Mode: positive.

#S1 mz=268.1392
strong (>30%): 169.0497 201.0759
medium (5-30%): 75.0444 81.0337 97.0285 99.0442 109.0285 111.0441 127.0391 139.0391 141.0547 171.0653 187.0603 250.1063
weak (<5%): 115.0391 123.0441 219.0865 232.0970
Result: Peaks explained: 201.0759 C9H13O5+, 171.0653 C8H11O4+, 169.0497 C8H9O4+, 141.0547 C7H9O3+, 127.0391 C6H7O3+, 109.0285 C6H5O2+. Likely formula C10H18O7 ([M+NH4]+, ion C10H22NO7+). Confidence 0.99. Retention time: 2.6 min.

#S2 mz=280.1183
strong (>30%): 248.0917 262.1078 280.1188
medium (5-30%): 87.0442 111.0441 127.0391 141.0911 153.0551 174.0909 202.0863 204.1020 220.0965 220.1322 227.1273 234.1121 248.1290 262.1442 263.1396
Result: Assigned ions: 262.1078 C14H16NO4+, 248.0917 C13H14NO4+, 234.1121 C13H16NO3+, 202.0863 C12H12NO2+, 174.0909 C11H12NO+, 127.0391 C6H7O3+. Composition C14H18NO5+; not identified further. Confidence 1.00. Retention time: 2.6 min.

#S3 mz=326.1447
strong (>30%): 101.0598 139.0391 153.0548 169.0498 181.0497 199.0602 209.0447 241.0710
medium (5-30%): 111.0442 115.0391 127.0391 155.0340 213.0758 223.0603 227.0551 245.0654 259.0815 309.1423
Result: Main product ions: 241.0710 C11H13O6+, 181.0497 C9H9O4+. Likely formula C12H20O9 ([M+NH4]+, ion C12H24NO9+). Confidence 0.97. Retention time: 2.6 min.

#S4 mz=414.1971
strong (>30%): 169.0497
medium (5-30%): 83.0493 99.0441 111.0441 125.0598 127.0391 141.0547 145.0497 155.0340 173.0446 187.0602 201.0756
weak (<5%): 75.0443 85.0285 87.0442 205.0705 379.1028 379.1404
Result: Assigned ions: 187.0602 C8H11O5+, 169.0497 C8H9O4+, 155.0340 C7H7O4+, 127.0391 C6H7O3+, 111.0441 C6H7O2+, 99.0441 C5H7O2+. Likely formula C16H28O11 ([M+NH4]+, ion C16H32NO11+). Class: Organooxygen compounds. Confidence 0.95. Retention time: 3.1 min.

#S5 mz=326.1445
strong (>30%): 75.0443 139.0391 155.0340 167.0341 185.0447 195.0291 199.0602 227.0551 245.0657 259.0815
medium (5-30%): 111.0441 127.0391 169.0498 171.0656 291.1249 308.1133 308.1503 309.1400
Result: Fragment formulas: 259.0815 C11H15O7+, 245.0657 C10H13O7+, 199.0602 C9H11O5+, 167.0341 C8H7O4+, 155.0340 C7H7O4+, 75.0443 C3H7O2+. Likely formula C12H20O9 ([M+NH4]+, ion C12H24NO9+). Confidence 0.97. Retention time: 3.5 min.

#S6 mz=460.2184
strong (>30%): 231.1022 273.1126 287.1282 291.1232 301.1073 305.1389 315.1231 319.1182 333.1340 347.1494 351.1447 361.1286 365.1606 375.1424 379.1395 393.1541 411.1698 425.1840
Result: Assigned ions: 393.1541 C20H25O8+, 333.1340 C18H21O6+. Likely formula C21H30O10 ([M+NH4]+, ion C21H34NO10+). Confidence 0.91. Retention time: 7.4 min.

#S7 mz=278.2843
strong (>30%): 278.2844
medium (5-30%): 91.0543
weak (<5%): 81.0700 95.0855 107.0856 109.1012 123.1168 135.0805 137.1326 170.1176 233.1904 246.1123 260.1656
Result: Main product ions: 109.1012 C8H13+, 95.0855 C7H11+, 91.0543 C7H7+, 81.0700 C6H9+. Composition C19H36N+; not identified further. Confidence 1.00. Retention time: 8.6 min.

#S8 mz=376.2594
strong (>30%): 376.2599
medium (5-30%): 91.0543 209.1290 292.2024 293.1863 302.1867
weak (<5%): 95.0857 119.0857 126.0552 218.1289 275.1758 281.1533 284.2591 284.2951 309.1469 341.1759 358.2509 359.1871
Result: Assigned ions: 302.1867 C17H24N3O2+, 293.1863 C16H25N2O3+, 292.2024 C16H26N3O2+, 275.1758 C16H23N2O2+, 209.1290 C11H17N2O2+, 91.0543 C7H7+. Likely formula C21H33N3O3 ([M+H]+, ion C21H34N3O3+). Confidence 0.86. Retention time: 9.5 min.
Chance of each structure for C21H33N3O3 [M+H]+: CC(C)(C)C(=O)Nc1cc(NC(=O)C(C)(C)C)cc(NC(=O)C(C)(C)C)c1 52%; N-[3,5-bis(2-methylbutanoylamino)phenyl]-2-methylbutanamide, CCC(C)C(=O)Nc1cc(NC(=O)C(C)CC)cc(NC(=O)C(C)CC)c1 6%; N-[3,5-bis(3-methylbutanoylamino)phenyl]-3-methylbutanamide, CC(C)CC(=O)Nc1cc(NC(=O)CC(C)C)cc(NC(=O)CC(C)C)c1 3%; none of these 39%

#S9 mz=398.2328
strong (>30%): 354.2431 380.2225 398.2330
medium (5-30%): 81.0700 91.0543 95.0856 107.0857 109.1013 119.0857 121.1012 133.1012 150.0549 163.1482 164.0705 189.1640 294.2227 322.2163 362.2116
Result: Fragments: 380.2225 C24H30NO3+, 354.2431 C23H32NO2+, 163.1482 C12H19+, 95.0856 C7H11+. Composition C24H32NO4+; not identified further. Confidence 0.99. Retention time: 10.9 min.

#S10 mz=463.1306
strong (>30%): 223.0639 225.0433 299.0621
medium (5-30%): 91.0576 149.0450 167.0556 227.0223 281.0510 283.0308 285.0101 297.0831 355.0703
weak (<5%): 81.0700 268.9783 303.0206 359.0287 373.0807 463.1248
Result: Fragment formulas: 299.0621 C16H9F2N2O2+, 91.0576 C4H11S+. Composition C23H22F3N2O3S+; not identified further. Confidence 0.92. Retention time: 11.0 min.

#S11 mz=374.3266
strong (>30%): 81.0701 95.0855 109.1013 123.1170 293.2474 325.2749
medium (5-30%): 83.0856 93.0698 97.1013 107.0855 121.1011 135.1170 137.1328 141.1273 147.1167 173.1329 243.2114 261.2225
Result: Likely formula C21H40O4 ([M+NH4]+, ion C21H44NO4+). Class: Fatty Acyls. Confidence 0.98. Retention time: 11.3 min.

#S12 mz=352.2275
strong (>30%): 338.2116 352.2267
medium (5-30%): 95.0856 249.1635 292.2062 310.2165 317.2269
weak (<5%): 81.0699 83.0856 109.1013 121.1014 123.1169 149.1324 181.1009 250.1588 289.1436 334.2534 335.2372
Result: Composition C23H30NO2+; not identified further. Confidence 0.99. Retention time: 11.4 min.

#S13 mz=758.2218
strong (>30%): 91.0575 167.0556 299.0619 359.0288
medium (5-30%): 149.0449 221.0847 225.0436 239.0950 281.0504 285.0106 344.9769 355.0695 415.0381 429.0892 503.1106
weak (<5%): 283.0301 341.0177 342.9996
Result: No confident match or formula. Retention time: 12.5 min.

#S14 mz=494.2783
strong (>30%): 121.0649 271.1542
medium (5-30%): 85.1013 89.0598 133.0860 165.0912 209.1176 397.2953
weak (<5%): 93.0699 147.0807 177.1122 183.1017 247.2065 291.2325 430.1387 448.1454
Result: Main product ions: 271.1542 C14H23O5+, 121.0649 C8H9O+. Likely formula C23H40O8S ([M+NH4]+, ion C23H44NO8S+). Confidence 0.98. Retention time: 12.8 min.
Chance of each structure for C23H40O8S [M+NH4]+: CCCCCCCCCc1ccc(OCCOCCOCCOCCOS(=O)(=O)O)cc1 30%; CCCCCCC(C)(C)c1ccc(OCCOCCOCCOCCOS(=O)(=O)O)cc1 (in silico) 8%; none of these 62%

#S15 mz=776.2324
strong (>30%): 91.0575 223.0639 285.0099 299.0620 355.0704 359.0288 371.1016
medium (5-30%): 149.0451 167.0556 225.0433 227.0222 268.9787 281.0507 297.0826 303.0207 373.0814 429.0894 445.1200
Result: No confident match or formula. Retention time: 12.8 min.

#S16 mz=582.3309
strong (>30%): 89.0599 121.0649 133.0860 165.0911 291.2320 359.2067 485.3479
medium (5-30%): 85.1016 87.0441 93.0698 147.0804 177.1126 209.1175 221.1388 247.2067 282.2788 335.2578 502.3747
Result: Main product ions: 485.3479 C27H49O7+, 359.2067 C18H31O7+, 133.0860 C6H13O3+, 89.0599 C4H9O2+. Composition C27H52NO10S+; not identified further. Confidence 0.99. Retention time: 13.0 min.

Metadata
Source given for the study: environmental samples
MS platform: Q Exactive
Preparation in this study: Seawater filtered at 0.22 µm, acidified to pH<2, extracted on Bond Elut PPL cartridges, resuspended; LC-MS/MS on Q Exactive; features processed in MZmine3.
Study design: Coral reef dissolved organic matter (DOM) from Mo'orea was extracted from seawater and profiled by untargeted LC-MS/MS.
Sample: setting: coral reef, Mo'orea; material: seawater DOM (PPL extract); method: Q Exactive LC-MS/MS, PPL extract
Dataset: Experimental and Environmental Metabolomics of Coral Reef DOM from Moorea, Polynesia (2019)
